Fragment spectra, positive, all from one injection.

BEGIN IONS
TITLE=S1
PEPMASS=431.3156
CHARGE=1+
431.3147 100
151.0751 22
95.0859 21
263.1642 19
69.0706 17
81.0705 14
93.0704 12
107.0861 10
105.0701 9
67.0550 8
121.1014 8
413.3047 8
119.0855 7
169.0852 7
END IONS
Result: Ion formula C27H43O4+; adduct and structure open. Energy setting: 27.5.
Assigned peaks: 431.3147 precursor | 263.1642 C16H23O3+ | 151.0751 C9H11O2+ | 121.1014 C9H13+ | 119.0855 C9H11+ | 107.0861 C8H11+ | 105.0701 C8H9+ | 95.0859 C7H11+ | 93.0704 C7H9+ | 81.0705 C6H9+ | 69.0706 C5H9+ | 67.0550 C5H7+

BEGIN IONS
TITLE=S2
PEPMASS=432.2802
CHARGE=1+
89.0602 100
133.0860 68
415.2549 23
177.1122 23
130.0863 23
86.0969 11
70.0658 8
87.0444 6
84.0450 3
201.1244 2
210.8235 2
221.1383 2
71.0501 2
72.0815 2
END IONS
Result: Ion formula C18H42NO10+; adduct and structure open. Likely class: Organooxygen compounds. Energy setting: 27.5.
Assigned peaks: 415.2549 C18H39O10+ (loss of NH3) | 177.1122 C8H17O4+ | 133.0860 C6H13O3+ | 89.0602 C4H9O2+ | 87.0444 C4H7O2+

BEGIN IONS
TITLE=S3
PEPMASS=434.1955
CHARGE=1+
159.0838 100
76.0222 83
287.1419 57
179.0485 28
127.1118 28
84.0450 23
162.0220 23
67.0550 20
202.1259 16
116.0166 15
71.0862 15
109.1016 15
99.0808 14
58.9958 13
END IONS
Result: C18H32N3O7S+; most likely C18H31N3O7S as [M+H]+. No structure assigned. Likely class: Carboxylic acids and derivatives. Energy setting: 27.5.
Chance of each structure for C18H31N3O7S [M+H]+: CCCCCC(=O)CCSCC(NC(=O)CCC(N)C(=O)O)C(=O)NCC(=O)O (in silico), p=21% | something else, p=79%
Assigned peaks: 202.1259 C10H20NOS+ | 179.0485 C5H11N2O3S+ | 162.0220 C5H8NO3S+ | 159.0838 C8H15OS+ | 127.1118 C8H15O+ | 116.0166 C4H6NOS+ | 109.1016 C8H13+ | 99.0808 C6H11O+ | 84.0450 C4H6NO+ | 76.0222 C2H6NS+ | 71.0862 C5H11+ | 67.0550 C5H7+ | 58.9958 C2H3S+

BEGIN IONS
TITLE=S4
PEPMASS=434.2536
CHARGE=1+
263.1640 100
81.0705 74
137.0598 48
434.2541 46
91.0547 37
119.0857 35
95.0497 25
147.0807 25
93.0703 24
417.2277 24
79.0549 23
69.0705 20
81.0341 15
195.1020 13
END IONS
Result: C24H36NO6+; most likely C24H32O6 as [M+NH4]+. No structure assigned. Energy setting: 27.5.
Assigned peaks: 434.2541 precursor | 417.2277 C24H33O6+ (loss of NH3) | 263.1640 C16H23O3+ | 195.1020 C11H15O3+ | 147.0807 C10H11O+ | 137.0598 C8H9O2+ | 119.0857 C9H11+ | 95.0497 C6H7O+ | 93.0703 C7H9+ | 91.0547 C7H7+ | 81.0705 C6H9+ | 81.0341 C5H5O+ | 79.0549 C6H7+ | 69.0705 C5H9+

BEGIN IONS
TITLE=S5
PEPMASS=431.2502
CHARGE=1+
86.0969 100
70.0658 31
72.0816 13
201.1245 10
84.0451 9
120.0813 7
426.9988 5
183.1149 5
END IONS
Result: C19H35N4O7+; most likely C19H34N4O7 as [M+H]+. No structure assigned. Energy setting: 27.5.
Assigned peaks: 201.1245 C9H17N2O3+ | 120.0813 C8H10N+ | 86.0969 C5H12N+ | 84.0451 C4H6NO+ | 72.0816 C4H10N+ | 70.0658 C4H8N+

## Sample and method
Source given for the study: Marchantia polymorpha
Acquired on: Q Exactive
Dataset: Reference metabolome of Marchantia polymorpha, several tissues, redundant spectra removed
